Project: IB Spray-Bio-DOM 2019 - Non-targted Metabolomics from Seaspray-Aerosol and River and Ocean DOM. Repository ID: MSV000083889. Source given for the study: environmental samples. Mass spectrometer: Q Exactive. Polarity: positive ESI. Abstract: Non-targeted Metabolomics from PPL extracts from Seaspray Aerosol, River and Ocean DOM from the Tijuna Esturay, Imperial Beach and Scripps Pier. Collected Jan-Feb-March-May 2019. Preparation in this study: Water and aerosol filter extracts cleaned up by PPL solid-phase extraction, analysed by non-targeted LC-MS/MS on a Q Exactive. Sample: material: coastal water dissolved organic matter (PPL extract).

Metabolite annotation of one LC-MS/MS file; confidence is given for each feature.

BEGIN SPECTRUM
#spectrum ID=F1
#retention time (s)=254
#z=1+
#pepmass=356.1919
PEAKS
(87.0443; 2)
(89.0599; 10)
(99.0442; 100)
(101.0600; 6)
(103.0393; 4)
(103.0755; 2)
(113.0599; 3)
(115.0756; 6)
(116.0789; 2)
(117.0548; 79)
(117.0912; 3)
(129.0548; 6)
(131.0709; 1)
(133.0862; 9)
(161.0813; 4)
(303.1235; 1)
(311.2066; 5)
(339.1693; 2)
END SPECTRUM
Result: Ion C14H30NO9+, likely [M+NH4]+ of C14H26O9; structure open. (p = 0.91).
Chance of each structure for C14H26O9 [M+NH4]+: O=C(O)CCOCCOCCOCCOCCOCCC(=O)O 46% | not listed 54%
Peak assignments: 89.0599 = C4H9O2+ | 99.0442 = C5H7O2+ | 101.0600 = C5H9O2+ | 115.0756 = C6H11O2+ | 117.0548 = C5H9O3+ | 129.0548 = C6H9O3+ | 133.0862 = C6H13O3+

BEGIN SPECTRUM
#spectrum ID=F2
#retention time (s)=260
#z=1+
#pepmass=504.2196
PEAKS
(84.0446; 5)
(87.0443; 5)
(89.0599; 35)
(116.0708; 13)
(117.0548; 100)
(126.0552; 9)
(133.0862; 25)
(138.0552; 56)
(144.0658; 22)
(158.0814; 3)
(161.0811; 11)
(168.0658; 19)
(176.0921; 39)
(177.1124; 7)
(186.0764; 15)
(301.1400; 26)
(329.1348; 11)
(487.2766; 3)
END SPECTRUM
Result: The ion is C21H34N3O11+. (p = 0.97).
Peak assignments: 84.0446 = C4H6NO+ | 87.0443 = C4H7O2+ | 89.0599 = C4H9O2+ | 116.0708 = C5H10NO2+ | 117.0548 = C5H9O3+ | 126.0552 = C6H8NO2+ | 133.0862 = C6H13O3+ | 138.0552 = C7H8NO2+ | 144.0658 = C6H10NO3+ | 161.0811 = C7H13O4+ | 168.0658 = C8H10NO3+ | 176.0921 = C7H14NO4+ | 177.1124 = C8H17O4+ | 186.0764 = C8H12NO4+ | 301.1400 = C13H21N2O6+ | 329.1348 = C14H21N2O7+ (C7H13NO4 lost)

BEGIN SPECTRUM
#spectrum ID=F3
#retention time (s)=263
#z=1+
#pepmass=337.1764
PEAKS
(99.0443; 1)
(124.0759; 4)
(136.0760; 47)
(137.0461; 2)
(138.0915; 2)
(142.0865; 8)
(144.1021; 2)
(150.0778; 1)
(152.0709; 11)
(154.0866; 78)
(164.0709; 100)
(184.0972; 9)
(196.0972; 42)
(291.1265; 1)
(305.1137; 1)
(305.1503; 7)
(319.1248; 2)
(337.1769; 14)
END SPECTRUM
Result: The ion is C17H25N2O5+. (p = 0.96).
Peak assignments: 136.0760 = C8H10NO+ | 142.0865 = C7H12NO2+ (C10H13NO3 lost) | 152.0709 = C8H10NO2+ (C9H15NO3 lost) | 154.0866 = C8H12NO2+ (C9H13NO3 lost) | 164.0709 = C9H10NO2+ (C8H15NO3 lost) | 184.0972 = C9H14NO3+ (C8H11NO2 lost) | 196.0972 = C10H14NO3+ (C7H11NO2 lost) | 305.1503 = C16H21N2O4+ (CH4O lost) | 337.1769 = C17H25N2O5+ (precursor)

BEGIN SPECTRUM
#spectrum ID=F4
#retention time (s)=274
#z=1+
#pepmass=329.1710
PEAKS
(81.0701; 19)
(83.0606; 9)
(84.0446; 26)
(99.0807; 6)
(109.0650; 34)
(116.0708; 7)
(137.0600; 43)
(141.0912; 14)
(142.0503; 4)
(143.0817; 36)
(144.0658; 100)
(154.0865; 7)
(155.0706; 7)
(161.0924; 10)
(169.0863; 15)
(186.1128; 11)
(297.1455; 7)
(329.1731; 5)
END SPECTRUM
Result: Ion C15H25N2O6+, likely [M+H]+ of C15H24N2O6; structure open. Likely class: Carboxylic acids and derivatives. (p = 0.82).
Chance of each structure for C15H24N2O6 [M+H]+: COC(=O)CCCCC=CC(=O)NC(CCC(N)=O)C(=O)OC (in silico) 13% | not listed 87%
Peak assignments: 81.0701 = C6H9+ | 83.0606 = C4H7N2+ | 84.0446 = C4H6NO+ | 99.0807 = C6H11O+ | 109.0650 = C7H9O+ | 116.0708 = C5H10NO2+ | 137.0600 = C8H9O2+ (C7H16N2O4 lost) | 141.0912 = C8H13O2+ (C7H12N2O4 lost) | 142.0503 = C6H8NO3+ (C9H17NO3 lost) | 143.0817 = C6H11N2O2+ (C9H14O4 lost) | 144.0658 = C6H10NO3+ (C9H15NO3 lost) | 154.0865 = C8H12NO2+ (C7H13NO4 lost) | 155.0706 = C8H11O3+ (C7H14N2O3 lost) | 161.0924 = C6H13N2O3+ (C9H12O3 lost) | 169.0863 = C9H13O3+ (C6H12N2O3 lost) | 186.1128 = C9H16NO3+ (C6H9NO3 lost) | 297.1455 = C14H21N2O5+ (CH4O lost) | 329.1731 = C15H25N2O6+ (precursor)

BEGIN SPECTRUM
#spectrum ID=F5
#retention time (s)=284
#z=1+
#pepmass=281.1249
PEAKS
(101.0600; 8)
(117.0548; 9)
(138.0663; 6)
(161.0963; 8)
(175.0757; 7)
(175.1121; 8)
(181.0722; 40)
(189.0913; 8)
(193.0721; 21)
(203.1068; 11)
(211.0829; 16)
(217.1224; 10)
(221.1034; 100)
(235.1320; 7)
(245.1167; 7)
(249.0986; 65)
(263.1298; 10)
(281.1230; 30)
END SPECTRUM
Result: Ion C12H17N4O4+, likely [M+H]+ of C12H16N4O4; structure open. Likely class: Imidazopyrimidines. (p = 0.94).
Chance of each structure for C12H16N4O4 [M+H]+: methyl 4-(3,7-dimethyl-2,6-dioxopurin-1-yl)butanoate, COC(=O)CCCn1c(=O)c2c(ncn2C)n(C)c1=O (in silico) 22% | not listed 78%
Peak assignments: 101.0600 = C5H9O2+ (C7H8N4O2 lost) | 117.0548 = C5H9O3+ (C7H8N4O lost) | 138.0663 = C6H8N3O+ (C6H9NO3 lost) | 181.0722 = C7H9N4O2+ (C5H8O2 lost) | 193.0721 = C8H9N4O2+ (C4H8O2 lost) | 211.0829 = C8H11N4O3+ (C4H6O lost) | 221.1034 = C10H13N4O2+ (C2H4O2 lost) | 249.0986 = C11H13N4O3+ (CH4O lost) | 281.1230 = C12H17N4O4+ (precursor)

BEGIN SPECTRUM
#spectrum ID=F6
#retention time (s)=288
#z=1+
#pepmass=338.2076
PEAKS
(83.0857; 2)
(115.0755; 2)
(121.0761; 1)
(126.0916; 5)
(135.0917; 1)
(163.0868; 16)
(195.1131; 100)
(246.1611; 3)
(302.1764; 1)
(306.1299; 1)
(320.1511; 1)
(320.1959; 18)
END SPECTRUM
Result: Ion C17H28N3O4+, likely [M+H]+ of C17H27N3O4; structure open. (p = 0.74).
Peak assignments: 126.0916 = C7H12NO+ | 163.0868 = C9H11N2O+ (C8H17NO3 lost) | 195.1131 = C10H15N2O2+ (C7H13NO2 lost)

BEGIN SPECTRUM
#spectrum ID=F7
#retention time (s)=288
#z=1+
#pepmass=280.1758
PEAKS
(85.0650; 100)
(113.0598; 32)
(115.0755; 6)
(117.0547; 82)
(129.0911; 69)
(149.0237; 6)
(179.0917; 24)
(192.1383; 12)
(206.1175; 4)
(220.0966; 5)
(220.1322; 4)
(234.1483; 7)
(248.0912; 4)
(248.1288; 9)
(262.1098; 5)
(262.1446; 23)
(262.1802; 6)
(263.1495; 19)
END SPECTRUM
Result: Ion C12H26NO6+, likely [M+NH4]+ of C12H22O6; structure open. (p = 0.99).
Peak assignments: 85.0650 = C5H9O+ (C7H17NO5 lost) | 113.0598 = C6H9O2+ (C6H17NO4 lost) | 115.0755 = C6H11O2+ (C6H15NO4 lost) | 117.0547 = C5H9O3+ (C7H17NO3 lost) | 129.0911 = C7H13O2+ (C5H13NO4 lost) | 179.0917 = C7H15O5+ (C5H11NO lost) | 263.1495 = C12H23O6+ (NH3 lost)

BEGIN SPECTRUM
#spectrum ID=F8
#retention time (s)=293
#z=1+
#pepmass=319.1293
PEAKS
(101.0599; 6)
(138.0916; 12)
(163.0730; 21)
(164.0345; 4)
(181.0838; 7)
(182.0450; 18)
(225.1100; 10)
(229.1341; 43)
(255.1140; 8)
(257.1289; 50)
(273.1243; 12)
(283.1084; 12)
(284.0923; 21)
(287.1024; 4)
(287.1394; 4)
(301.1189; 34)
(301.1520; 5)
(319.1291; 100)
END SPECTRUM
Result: Tentative composition C16H19N2O5+. (p = 0.65).
Peak assignments: 101.0599 = C5H9O2+ | 138.0916 = C8H12NO+ (C8H7NO4 lost) | 164.0345 = C8H6NO3+ (C8H13NO2 lost) | 182.0450 = C8H8NO4+ (C8H11NO lost) | 229.1341 = C14H17N2O+ (C2H2O4 lost) | 255.1140 = C15H15N2O2+ (CH2O2 + H2O lost) | 257.1289 = C15H17N2O2+ (CH2O3 lost) | 273.1243 = C15H17N2O3+ (CH2O2 lost) | 283.1084 = C16H15N2O3+ (2 H2O lost) | 284.0923 = C16H14NO4+ (H2O + NH3 lost) | 287.1024 = C15H15N2O4+ (CH4O lost) | 301.1189 = C16H17N2O4+ (H2O lost) | 319.1291 = C16H19N2O5+ (precursor)

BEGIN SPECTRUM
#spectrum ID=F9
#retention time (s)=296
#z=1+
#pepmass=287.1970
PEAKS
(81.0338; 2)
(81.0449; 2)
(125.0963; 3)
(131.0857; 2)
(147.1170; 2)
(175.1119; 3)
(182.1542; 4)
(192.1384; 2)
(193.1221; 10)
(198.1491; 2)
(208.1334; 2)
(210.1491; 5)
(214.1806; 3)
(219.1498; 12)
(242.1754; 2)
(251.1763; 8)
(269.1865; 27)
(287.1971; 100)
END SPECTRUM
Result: Tentative composition C14H27N2O4+. (p = 0.82).
Peak assignments: 81.0338 = C5H5O+ | 81.0449 = C4H5N2+ | 125.0963 = C8H13O+ (C6H14N2O3 lost) | 131.0857 = C10H11+ (C4H16N2O4 lost) | 147.1170 = C11H15+ (C3H12N2O4 lost) | 175.1119 = C12H15O+ (C2H12N2O3 lost) | 182.1542 = C11H20NO+ (C3H7NO3 lost) | 192.1384 = C12H18NO+ (C2H9NO3 lost) | 193.1221 = C12H17O2+ (C2H10N2O2 lost) | 198.1491 = C11H20NO2+ (C3H7NO2 lost) | 208.1334 = C12H18NO2+ (C2H9NO2 lost) | 210.1491 = C12H20NO2+ (C2H7NO2 lost) | 214.1806 = C12H24NO2+ (C2H3NO2 lost) | 219.1498 = C13H19N2O+ (CH8O3 lost) | 242.1754 = C13H24NO3+ (CH3NO lost) | 251.1763 = C14H23N2O2+ (2 H2O lost) | 269.1865 = C14H25N2O3+ (H2O lost) | 287.1971 = C14H27N2O4+ (precursor)

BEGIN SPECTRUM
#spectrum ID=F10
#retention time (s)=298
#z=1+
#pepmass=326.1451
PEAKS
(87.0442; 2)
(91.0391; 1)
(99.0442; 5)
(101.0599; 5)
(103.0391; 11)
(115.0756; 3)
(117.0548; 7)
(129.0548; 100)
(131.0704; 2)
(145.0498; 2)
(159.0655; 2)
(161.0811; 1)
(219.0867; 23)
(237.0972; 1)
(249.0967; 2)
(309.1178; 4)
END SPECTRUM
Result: Ion C12H24NO9+, likely [M+NH4]+ of C12H20O9; structure open. (p = 0.99).
Chance of each structure for C12H20O9 [M+NH4]+: methyl 2-[2,3-bis(2-methoxy-2-oxoethoxy)propoxy]acetate, COC(=O)COCC(COCC(=O)OC)OCC(=O)OC 31% | 2,3-bis(acetyloxymethoxy)propoxymethyl acetate, CC(=O)OCOCC(COCOC(C)=O)OCOC(C)=O 6% | 2,3-bis(2-hydroxypropanoyloxy)propyl 2-hydroxypropanoate, CC(O)C(=O)OCC(COC(=O)C(C)O)OC(=O)C(C)O 4% | not listed 59%
Peak assignments: 99.0442 = C5H7O2+ | 101.0599 = C5H9O2+ | 103.0391 = C4H7O3+ | 117.0548 = C5H9O3+ | 129.0548 = C6H9O3+ (C6H15NO6 lost) | 219.0867 = C9H15O6+ (C3H9NO3 lost) | 309.1178 = C12H21O9+ (NH3 lost)

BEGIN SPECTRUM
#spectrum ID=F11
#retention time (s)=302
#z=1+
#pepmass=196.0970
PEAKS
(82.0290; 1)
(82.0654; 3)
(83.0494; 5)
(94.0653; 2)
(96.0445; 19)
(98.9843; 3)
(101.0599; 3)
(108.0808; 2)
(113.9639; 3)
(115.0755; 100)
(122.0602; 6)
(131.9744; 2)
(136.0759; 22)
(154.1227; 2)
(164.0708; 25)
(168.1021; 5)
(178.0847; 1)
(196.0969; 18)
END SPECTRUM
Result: The ion is C10H14NO3+. (p = 0.96).
Peak assignments: 83.0494 = C5H7O+ (C5H7NO2 lost) | 96.0445 = C5H6NO+ (C5H8O2 lost) | 115.0755 = C6H11O2+ (C4H3NO lost) | 122.0602 = C7H8NO+ (C3H6O2 lost) | 136.0759 = C8H10NO+ (C2H4O2 lost) | 164.0708 = C9H10NO2+ (CH4O lost) | 168.1021 = C9H14NO2+ (CO lost) | 196.0969 = C10H14NO3+ (precursor)

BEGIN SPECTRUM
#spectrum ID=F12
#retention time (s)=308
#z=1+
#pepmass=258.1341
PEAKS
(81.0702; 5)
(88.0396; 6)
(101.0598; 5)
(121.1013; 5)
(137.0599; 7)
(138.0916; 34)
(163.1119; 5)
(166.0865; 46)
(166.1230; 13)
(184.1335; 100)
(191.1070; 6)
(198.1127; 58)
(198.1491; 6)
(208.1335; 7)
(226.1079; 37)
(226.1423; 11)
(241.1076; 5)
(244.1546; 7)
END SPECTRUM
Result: The ion is C12H20NO5+. (p = 0.99).
Peak assignments: 81.0702 = C6H9+ (C6H11NO5 lost) | 88.0396 = C3H6NO2+ (C9H14O3 lost) | 101.0598 = C5H9O2+ (C7H11NO3 lost) | 121.1013 = C9H13+ (C3H7NO5 lost) | 137.0599 = C8H9O2+ (C4H11NO3 lost) | 138.0916 = C8H12NO+ (C4H8O4 lost) | 163.1119 = C11H15O+ (CH5NO4 lost) | 166.0865 = C9H12NO2+ (C3H8O3 lost) | 166.1230 = C10H16NO+ (C2H4O4 lost) | 184.1335 = C10H18NO2+ (C2H2O3 lost) | 198.1127 = C10H16NO3+ (C2H4O2 lost) | 226.1079 = C11H16NO4+ (CH4O lost) | 241.1076 = C12H17O5+ (NH3 lost)

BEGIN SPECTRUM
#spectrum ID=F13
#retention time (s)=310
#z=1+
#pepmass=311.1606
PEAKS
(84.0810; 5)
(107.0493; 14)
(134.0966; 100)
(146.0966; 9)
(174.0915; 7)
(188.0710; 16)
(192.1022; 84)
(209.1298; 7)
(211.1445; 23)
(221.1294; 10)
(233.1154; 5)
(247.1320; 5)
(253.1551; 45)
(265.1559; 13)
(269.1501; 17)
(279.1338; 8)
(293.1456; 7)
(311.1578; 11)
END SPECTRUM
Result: Tentative composition C15H23N2O5+. (p = 0.61).
Peak assignments: 84.0810 = C5H10N+ | 107.0493 = C7H7O+ | 134.0966 = C9H12N+ (C6H11NO5 lost) | 146.0966 = C10H12N+ (C5H11NO5 lost) | 174.0915 = C11H12NO+ (C4H11NO4 lost) | 192.1022 = C11H14NO2+ (C4H9NO3 lost) | 209.1298 = C11H17N2O2+ (C4H6O3 lost) | 211.1445 = C11H19N2O2+ (C4H4O3 lost) | 221.1294 = C12H17N2O2+ (C3H6O3 lost) | 253.1551 = C13H21N2O3+ (C2H2O2 lost) | 265.1559 = C14H21N2O3+ (CH2O2 lost) | 269.1501 = C13H21N2O4+ (C2H2O lost) | 279.1338 = C14H19N2O4+ (CH4O lost) | 311.1578 = C15H23N2O5+ (precursor)

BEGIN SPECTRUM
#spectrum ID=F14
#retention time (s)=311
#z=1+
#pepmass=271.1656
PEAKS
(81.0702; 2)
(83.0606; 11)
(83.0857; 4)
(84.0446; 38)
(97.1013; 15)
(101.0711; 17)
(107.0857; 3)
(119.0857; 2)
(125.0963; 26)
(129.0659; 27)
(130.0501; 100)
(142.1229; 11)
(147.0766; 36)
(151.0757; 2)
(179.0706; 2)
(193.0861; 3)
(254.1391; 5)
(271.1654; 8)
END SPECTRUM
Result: Ion C13H23N2O4+, likely [M+H]+ of C13H22N2O4; structure open. Likely class: Carboxylic acids and derivatives. (p = 0.91).
Peak assignments: 83.0606 = C4H7N2+ (C9H16O4 lost) | 83.0857 = C6H11+ (C7H12N2O4 lost) | 84.0446 = C4H6NO+ (C9H17NO3 lost) | 97.1013 = C7H13+ (C6H10N2O4 lost) | 101.0711 = C4H9N2O+ (C9H14O3 lost) | 125.0963 = C8H13O+ (C5H10N2O3 lost) | 129.0659 = C5H9N2O2+ (C8H14O2 lost) | 130.0501 = C5H8NO3+ (C8H15NO lost) | 142.1229 = C8H16NO+ (C5H7NO3 lost) | 147.0766 = C5H11N2O3+ (C8H12O lost) | 254.1391 = C13H20NO4+ (NH3 lost) | 271.1654 = C13H23N2O4+ (precursor)

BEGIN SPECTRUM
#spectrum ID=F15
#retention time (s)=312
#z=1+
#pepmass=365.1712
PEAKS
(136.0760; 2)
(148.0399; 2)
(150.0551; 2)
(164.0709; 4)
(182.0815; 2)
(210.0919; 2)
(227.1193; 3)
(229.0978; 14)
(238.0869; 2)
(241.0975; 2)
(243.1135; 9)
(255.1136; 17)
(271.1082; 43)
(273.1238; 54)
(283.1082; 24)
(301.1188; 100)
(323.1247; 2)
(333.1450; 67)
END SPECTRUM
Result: Ion C18H25N2O6+, likely [M+H]+ of C18H24N2O6; structure open. (p = 0.95).
Peak assignments: 164.0709 = C9H10NO2+ | 229.0978 = C13H13N2O2+ (C5H12O4 lost) | 243.1135 = C14H15N2O2+ (C4H10O4 lost) | 255.1136 = C15H15N2O2+ (C3H10O4 lost) | 271.1082 = C15H15N2O3+ (C3H10O3 lost) | 273.1238 = C15H17N2O3+ (C3H8O3 lost) | 283.1082 = C16H15N2O3+ (C2H10O3 lost) | 301.1188 = C16H17N2O4+ (C2H8O2 lost) | 333.1450 = C17H21N2O5+ (CH4O lost)

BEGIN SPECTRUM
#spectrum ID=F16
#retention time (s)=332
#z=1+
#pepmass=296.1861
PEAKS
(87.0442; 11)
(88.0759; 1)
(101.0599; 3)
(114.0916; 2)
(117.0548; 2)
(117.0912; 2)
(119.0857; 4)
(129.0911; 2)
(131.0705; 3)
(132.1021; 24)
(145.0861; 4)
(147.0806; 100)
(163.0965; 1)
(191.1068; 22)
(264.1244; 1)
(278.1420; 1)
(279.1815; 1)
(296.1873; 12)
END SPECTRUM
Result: The ion is C16H26NO4+. Likely class: Benzene and substituted derivatives. (p = 0.91).
Peak assignments: 87.0442 = C4H7O2+ | 132.1021 = C6H14NO2+ (C10H12O2 lost) | 147.0806 = C10H11O+ (C6H15NO3 lost) | 191.1068 = C12H15O2+ (C4H11NO2 lost) | 296.1873 = C16H26NO4+ (precursor)

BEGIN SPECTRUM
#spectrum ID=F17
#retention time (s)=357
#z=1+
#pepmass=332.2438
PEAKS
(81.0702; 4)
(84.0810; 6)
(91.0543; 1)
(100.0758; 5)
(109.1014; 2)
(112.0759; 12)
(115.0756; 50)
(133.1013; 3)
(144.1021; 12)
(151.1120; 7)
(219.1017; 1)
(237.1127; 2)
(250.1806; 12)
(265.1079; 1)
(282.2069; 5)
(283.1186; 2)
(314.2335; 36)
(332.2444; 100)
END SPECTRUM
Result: Ion C17H34NO5+, likely [M+H]+ of C17H33NO5; structure open. (p = 0.99).
Peak assignments: 81.0702 = C6H9+ | 84.0810 = C5H10N+ | 100.0758 = C5H10NO+ | 112.0759 = C6H10NO+ | 115.0756 = C6H11O2+ | 133.1013 = C10H13+ (C7H21NO5 lost) | 144.1021 = C7H14NO2+ (C10H20O3 lost) | 151.1120 = C10H15O+ (C7H19NO4 lost) | 250.1806 = C15H24NO2+ (C2H10O3 lost) | 282.2069 = C16H28NO3+ (CH6O2 lost) | 314.2335 = C17H32NO4+ (H2O lost) | 332.2444 = C17H34NO5+ (precursor)

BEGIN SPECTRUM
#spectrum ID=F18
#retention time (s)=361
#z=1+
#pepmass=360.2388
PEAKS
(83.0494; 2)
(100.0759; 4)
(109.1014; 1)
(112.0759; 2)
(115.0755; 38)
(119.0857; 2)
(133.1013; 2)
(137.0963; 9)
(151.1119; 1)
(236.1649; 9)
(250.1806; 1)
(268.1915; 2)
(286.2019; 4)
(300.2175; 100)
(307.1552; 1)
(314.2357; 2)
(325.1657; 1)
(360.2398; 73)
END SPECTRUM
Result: Ion C18H34NO6+, likely [M+H]+ of C18H33NO6; structure open. (p = 0.81).
Peak assignments: 100.0759 = C5H10NO+ | 115.0755 = C6H11O2+ | 137.0963 = C9H13O+ | 300.2175 = C16H30NO4+ (C2H4O2 lost) | 360.2398 = C18H34NO6+ (precursor)

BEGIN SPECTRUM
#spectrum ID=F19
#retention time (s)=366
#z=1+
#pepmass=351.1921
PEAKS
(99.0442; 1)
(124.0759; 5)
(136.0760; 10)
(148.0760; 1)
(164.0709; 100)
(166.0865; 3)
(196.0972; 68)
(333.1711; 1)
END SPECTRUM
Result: Tentative composition C18H27N2O5+. (p = 0.75).
Peak assignments: 124.0759 = C7H10NO+ | 136.0760 = C8H10NO+ | 164.0709 = C9H10NO2+ (C9H17NO3 lost) | 196.0972 = C10H14NO3+ (C8H13NO2 lost)

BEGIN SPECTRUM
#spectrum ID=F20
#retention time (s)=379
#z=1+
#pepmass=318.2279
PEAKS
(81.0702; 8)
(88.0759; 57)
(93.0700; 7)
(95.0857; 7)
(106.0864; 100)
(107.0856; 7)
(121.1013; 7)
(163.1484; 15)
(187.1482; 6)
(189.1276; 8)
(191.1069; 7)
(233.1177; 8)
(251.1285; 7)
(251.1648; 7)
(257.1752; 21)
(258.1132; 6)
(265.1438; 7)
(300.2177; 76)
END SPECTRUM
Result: Ion C16H32NO5+, likely [M+H]+ of C16H31NO5; structure open. (p = 0.94).
Chance of each structure for C16H31NO5 [M+H]+: O=C(O)CCCCCCCCCCC(=O)OCCNCCO (in silico) 20% | not listed 80%
Peak assignments: 81.0702 = C6H9+ | 88.0759 = C4H10NO+ | 93.0700 = C7H9+ | 95.0857 = C7H11+ | 106.0864 = C4H12NO2+ | 107.0856 = C8H11+ | 121.1013 = C9H13+ (C7H19NO5 lost) | 163.1484 = C12H19+ (C4H13NO5 lost) | 187.1482 = C14H19+ (C2H13NO5 lost) | 189.1276 = C13H17O+ (C3H15NO4 lost) | 251.1648 = C15H23O3+ (CH9NO2 lost) | 257.1752 = C14H25O4+ (C2H7NO lost) | 300.2177 = C16H30NO4+ (H2O lost)

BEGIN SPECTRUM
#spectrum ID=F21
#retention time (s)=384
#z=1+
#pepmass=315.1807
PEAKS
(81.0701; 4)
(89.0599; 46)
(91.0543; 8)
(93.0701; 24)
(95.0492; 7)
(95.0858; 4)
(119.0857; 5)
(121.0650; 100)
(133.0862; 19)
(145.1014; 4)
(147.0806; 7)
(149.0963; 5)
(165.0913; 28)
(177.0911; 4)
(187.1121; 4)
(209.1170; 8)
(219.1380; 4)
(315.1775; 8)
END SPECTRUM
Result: The ion is C16H27O6+. Likely class: Phenol ethers. (p = 1.00).
Peak assignments: 89.0599 = C4H9O2+ | 91.0543 = C7H7+ | 93.0701 = C7H9+ | 95.0492 = C6H7O+ | 119.0857 = C9H11+ (C7H16O6 lost) | 121.0650 = C8H9O+ (C8H18O5 lost) | 133.0862 = C6H13O3+ (C10H14O3 lost) | 147.0806 = C10H11O+ (C6H16O5 lost) | 149.0963 = C10H13O+ (C6H14O5 lost) | 165.0913 = C10H13O2+ (C6H14O4 lost) | 187.1121 = C13H15O+ (C3H12O5 lost) | 209.1170 = C12H17O3+ (C4H10O3 lost) | 219.1380 = C14H19O2+ (C2H8O4 lost) | 315.1775 = C16H27O6+ (precursor)

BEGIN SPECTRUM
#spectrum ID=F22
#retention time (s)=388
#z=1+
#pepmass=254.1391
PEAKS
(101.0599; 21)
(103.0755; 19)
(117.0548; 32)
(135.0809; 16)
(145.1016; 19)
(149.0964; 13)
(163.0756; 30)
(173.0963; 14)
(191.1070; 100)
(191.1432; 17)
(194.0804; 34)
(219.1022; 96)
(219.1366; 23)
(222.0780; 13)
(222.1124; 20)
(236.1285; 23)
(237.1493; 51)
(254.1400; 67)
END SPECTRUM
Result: The ion is C13H20NO4+. (p = 1.00).
Peak assignments: 101.0599 = C5H9O2+ (C8H11NO2 lost) | 103.0755 = C5H11O2+ (C8H9NO2 lost) | 117.0548 = C5H9O3+ (C8H11NO lost) | 135.0809 = C9H11O+ (C4H9NO3 lost) | 145.1016 = C11H13+ (C2H7NO4 lost) | 149.0964 = C10H13O+ (C3H7NO3 lost) | 163.0756 = C10H11O2+ (C3H9NO2 lost) | 173.0963 = C12H13O+ (CH7NO3 lost) | 191.1070 = C12H15O2+ (CH5NO2 lost) | 219.1022 = C13H15O3+ (H2O + NH3 lost) | 222.1124 = C12H16NO3+ (CH4O lost) | 236.1285 = C13H18NO3+ (H2O lost) | 254.1400 = C13H20NO4+ (precursor)

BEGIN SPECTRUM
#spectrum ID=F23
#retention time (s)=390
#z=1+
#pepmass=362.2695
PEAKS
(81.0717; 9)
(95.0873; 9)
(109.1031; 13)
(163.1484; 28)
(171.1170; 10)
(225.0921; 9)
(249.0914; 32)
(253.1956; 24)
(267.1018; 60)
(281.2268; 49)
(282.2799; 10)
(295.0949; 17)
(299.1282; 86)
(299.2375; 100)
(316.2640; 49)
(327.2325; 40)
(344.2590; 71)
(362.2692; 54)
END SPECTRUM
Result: The ion is C22H36NO3+. (p = 0.99).
Peak assignments: 163.1484 = C12H19+ (C10H17NO3 lost) | 171.1170 = C13H15+ (C9H21NO3 lost) | 253.1956 = C19H25+ (C3H11NO3 lost) | 281.2268 = C21H29+ (CH7NO3 lost) | 299.2375 = C21H31O+ (CH5NO2 lost) | 316.2640 = C21H34NO+ (CH2O2 lost) | 327.2325 = C22H31O2+ (H2O + NH3 lost) | 344.2590 = C22H34NO2+ (H2O lost) | 362.2692 = C22H36NO3+ (precursor)

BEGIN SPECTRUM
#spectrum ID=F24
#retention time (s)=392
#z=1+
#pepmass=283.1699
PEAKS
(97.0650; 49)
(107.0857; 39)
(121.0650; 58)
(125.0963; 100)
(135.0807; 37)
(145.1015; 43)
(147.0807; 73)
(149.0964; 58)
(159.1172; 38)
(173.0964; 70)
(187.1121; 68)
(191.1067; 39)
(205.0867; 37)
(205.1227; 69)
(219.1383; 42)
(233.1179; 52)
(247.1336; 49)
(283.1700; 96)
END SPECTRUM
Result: The ion is C19H23O2+. Likely class: Steroids and steroid derivatives. (p = 1.00).
Chance of each structure for C19H22O2 [M+H]+: CC12C=CC(=O)C=C1CCC1C2=CCC2(C)C(=O)CCC12 19% | not listed 81%
Peak assignments: 97.0650 = C6H9O+ (C13H14O lost) | 107.0857 = C8H11+ (C11H12O2 lost) | 121.0650 = C8H9O+ (C11H14O lost) | 125.0963 = C8H13O+ (C11H10O lost) | 135.0807 = C9H11O+ (C10H12O lost) | 145.1015 = C11H13+ (C8H10O2 lost) | 147.0807 = C10H11O+ (C9H12O lost) | 149.0964 = C10H13O+ (C9H10O lost) | 159.1172 = C12H15+ (C7H8O2 lost) | 173.0964 = C12H13O+ (C7H10O lost) | 187.1121 = C13H15O+ (C6H8O lost) | 191.1067 = C12H15O2+ (C7H8 lost) | 205.1227 = C13H17O2+ (C6H6 lost) | 219.1383 = C14H19O2+ (C5H4 lost) | 283.1700 = C19H23O2+ (precursor)

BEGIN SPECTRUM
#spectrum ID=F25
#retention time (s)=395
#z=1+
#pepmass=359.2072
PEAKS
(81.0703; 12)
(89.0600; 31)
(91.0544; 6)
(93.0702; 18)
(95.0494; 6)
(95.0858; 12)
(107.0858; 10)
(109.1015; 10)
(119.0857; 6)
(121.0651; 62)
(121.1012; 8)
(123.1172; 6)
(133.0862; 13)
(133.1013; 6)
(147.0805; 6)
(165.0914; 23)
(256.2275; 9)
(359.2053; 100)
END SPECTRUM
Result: Ion C18H31O7+, likely [M+H]+ of C18H30O7; structure open. (p = 0.95).
Chance of each structure for C18H30O7 [M+H]+: OCCOCCOCCOCCOCCOCCOc1ccccc1 44% | O=C1CCC2C1CC1OCCOCCOCCOCCOCCOC12 3% | not listed 53%
Peak assignments: 81.0703 = C6H9+ | 89.0600 = C4H9O2+ | 91.0544 = C7H7+ | 93.0702 = C7H9+ | 95.0494 = C6H7O+ | 95.0858 = C7H11+ | 107.0858 = C8H11+ | 109.1015 = C8H13+ | 119.0857 = C9H11+ | 121.0651 = C8H9O+ | 121.1012 = C9H13+ | 123.1172 = C9H15+ | 133.0862 = C6H13O3+ | 133.1013 = C10H13+ | 147.0805 = C10H11O+ | 165.0914 = C10H13O2+ (C8H18O5 lost) | 359.2053 = C18H31O7+ (precursor)

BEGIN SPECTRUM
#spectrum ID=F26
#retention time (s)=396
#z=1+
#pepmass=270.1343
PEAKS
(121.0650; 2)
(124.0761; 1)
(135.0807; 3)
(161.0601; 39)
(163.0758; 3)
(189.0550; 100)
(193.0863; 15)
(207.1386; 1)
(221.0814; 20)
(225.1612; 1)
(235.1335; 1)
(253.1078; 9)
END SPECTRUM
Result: Ion C13H20NO5+, likely [M+NH4]+ of C13H16O5; structure open. (p = 0.99).
Chance of each structure for C13H16O5 [M+NH4]+: dimethyl 2-[(3-methoxyphenyl)methyl]propanedioate, COC(=O)C(Cc1cccc(OC)c1)C(=O)OC 48% | not listed 52%
Peak assignments: 161.0601 = C10H9O2+ (C3H11NO3 lost) | 189.0550 = C11H9O3+ (C2H11NO2 lost) | 193.0863 = C11H13O3+ (C2H7NO2 lost) | 221.0814 = C12H13O4+ (CH7NO lost) | 253.1078 = C13H17O5+ (NH3 lost)

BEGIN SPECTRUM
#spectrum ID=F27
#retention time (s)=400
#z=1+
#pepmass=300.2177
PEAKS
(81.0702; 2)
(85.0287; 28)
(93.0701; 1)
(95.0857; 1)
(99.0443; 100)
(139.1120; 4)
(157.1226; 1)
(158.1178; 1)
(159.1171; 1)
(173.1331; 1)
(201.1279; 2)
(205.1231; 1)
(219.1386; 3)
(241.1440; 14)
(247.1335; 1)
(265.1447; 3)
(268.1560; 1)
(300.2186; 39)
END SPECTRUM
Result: The ion is C16H30NO4+. Likely class: Fatty Acyls. (p = 1.00).
Peak assignments: 85.0287 = C4H5O2+ | 99.0443 = C5H7O2+ | 241.1440 = C13H21O4+ (C3H9N lost) | 300.2186 = C16H30NO4+ (precursor)

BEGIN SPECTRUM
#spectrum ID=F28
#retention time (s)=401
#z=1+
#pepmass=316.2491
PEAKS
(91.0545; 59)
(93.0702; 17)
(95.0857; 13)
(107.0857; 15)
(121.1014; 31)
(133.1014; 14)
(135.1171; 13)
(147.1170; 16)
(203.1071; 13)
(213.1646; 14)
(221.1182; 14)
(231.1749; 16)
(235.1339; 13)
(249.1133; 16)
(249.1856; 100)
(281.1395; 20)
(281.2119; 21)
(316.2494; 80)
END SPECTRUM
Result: Ion C17H34NO4+, likely [M+NH4]+ of C17H30O4; structure open. (p = 0.94).
Peak assignments: 91.0545 = C7H7+ | 93.0702 = C7H9+ | 95.0857 = C7H11+ | 107.0857 = C8H11+ | 121.1014 = C9H13+ (C8H21NO4 lost) | 133.1014 = C10H13+ (C7H21NO4 lost) | 135.1171 = C10H15+ (C7H19NO4 lost) | 147.1170 = C11H15+ (C6H19NO4 lost) | 213.1646 = C16H21+ (CH13NO4 lost) | 231.1749 = C16H23O+ (CH11NO3 lost) | 249.1856 = C16H25O2+ (CH9NO2 lost) | 281.2119 = C17H29O3+ (H2O + NH3 lost) | 316.2494 = C17H34NO4+ (precursor)

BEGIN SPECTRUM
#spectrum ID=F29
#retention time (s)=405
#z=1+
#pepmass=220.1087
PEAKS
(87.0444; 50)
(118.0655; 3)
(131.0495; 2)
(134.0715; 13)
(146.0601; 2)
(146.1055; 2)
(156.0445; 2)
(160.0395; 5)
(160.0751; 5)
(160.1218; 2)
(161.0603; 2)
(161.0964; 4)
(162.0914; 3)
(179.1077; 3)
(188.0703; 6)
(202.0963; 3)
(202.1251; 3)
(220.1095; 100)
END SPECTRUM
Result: Ion C11H14N3O2+, likely [M+H]+ of C11H13N3O2; structure open. (p = 0.95).
Peak assignments: 87.0444 = C4H7O2+ (C7H7N3 lost) | 118.0655 = C8H8N+ (C3H6N2O2 lost) | 134.0715 = C7H8N3+ (C4H6O2 lost) | 146.0601 = C9H8NO+ (C2H6N2O lost) | 156.0445 = C10H6NO+ (CH8N2O lost) | 160.0395 = C9H6NO2+ (C2H8N2 lost) | 160.0751 = C10H10NO+ (CH4N2O lost) | 161.0603 = C10H9O2+ (CH5N3 lost) | 162.0914 = C10H12NO+ (CH2N2O lost) | 220.1095 = C11H14N3O2+ (precursor)
